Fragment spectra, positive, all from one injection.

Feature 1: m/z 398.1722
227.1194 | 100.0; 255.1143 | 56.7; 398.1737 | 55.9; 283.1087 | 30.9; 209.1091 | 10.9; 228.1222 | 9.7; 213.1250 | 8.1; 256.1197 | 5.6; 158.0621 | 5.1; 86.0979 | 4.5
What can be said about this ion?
Likely formula C21H23N3O5 ([M+H]+, ion C21H24N3O5+). (p = 0.91). tR 3.5 min.

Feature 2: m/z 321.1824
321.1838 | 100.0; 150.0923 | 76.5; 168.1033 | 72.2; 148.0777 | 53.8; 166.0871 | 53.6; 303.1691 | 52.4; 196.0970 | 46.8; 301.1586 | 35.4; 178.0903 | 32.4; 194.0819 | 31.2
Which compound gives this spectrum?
Likely formula C17H24N2O4 ([M+H]+, ion C17H25N2O4+). (p = 0.94). tR 3.8 min.

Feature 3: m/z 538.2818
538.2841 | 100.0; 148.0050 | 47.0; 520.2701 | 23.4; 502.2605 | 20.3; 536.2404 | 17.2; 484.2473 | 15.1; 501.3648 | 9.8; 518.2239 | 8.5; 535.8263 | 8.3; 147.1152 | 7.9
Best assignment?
Ion formula C26H45NNaO7S+; adduct and structure open. (p = 0.98). tR 3.9 min.

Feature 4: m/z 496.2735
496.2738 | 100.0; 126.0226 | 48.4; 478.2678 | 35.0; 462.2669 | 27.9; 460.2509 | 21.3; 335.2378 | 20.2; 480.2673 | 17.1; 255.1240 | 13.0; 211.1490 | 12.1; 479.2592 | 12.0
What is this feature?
Ion formula C26H42NO6S+; adduct and structure open. Class: Steroids and steroid derivatives. (p = 0.96). tR 4.2 min.
Possible structures for C26H43NO7S [M+H-H2O]+ (probability): 0.14 7-oxo-taurodeoxycholate, CC(CCC(=O)NCCS(=O)(=O)O)C1CCC2C3C(=O)CC4CC(O)CCC4(C)C3CC(O)C12C | 0.86 none of these

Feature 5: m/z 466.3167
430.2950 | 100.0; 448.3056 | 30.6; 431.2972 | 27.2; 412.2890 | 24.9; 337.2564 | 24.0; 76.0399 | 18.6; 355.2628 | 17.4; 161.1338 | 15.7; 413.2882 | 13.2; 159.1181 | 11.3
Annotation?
C26H43NO6, [M+H]+: glycohyocholic acid or an isomer (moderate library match). CC12CCC(O)CC1C(O)C(O)C1C3CCC(C(C)CCC(=O)NCC(=O)O)C3(C)CCC12 The spectrum does not separate it from glycocholic acid (CC(CCC(=O)NCC(=O)O)C1CCC2C3C(O)CC4CC(O)CCC4(C)C3CC(O)C12C). tR 4.6 min.

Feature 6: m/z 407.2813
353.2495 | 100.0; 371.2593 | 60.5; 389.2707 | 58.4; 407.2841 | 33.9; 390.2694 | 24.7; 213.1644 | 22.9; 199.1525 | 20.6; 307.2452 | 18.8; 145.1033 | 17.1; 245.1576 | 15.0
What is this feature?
Level 3: C24H38O5 | [M+H]+ | 3-alpha-7-beta-12-keto or isomer | CC(CCC(=O)O)C1CCC2C3C(O)CC4CC(O)CCC4(C)C3CC(=O)C12C. Compound class: Lipids and lipid-like molecules / Steroids and steroid derivatives. tR 5.3 min.

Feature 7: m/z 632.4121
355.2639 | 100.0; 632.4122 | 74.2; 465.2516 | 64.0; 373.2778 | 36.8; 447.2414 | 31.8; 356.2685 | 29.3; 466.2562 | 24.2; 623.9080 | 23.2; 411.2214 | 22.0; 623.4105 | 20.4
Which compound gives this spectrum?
C36H51FN7O2+ fits the precursor and fragments; [M+H]+ of C36H50FN7O2. Structure not assigned. tR 5.7 min.

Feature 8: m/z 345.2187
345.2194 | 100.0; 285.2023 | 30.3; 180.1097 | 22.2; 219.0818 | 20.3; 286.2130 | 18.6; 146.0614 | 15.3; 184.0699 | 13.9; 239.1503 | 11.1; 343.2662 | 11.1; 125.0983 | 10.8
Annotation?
Unknown. tR 5.9 min.

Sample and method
Organism or sample type: Mus musculus
Acquired on: maXis
Preparation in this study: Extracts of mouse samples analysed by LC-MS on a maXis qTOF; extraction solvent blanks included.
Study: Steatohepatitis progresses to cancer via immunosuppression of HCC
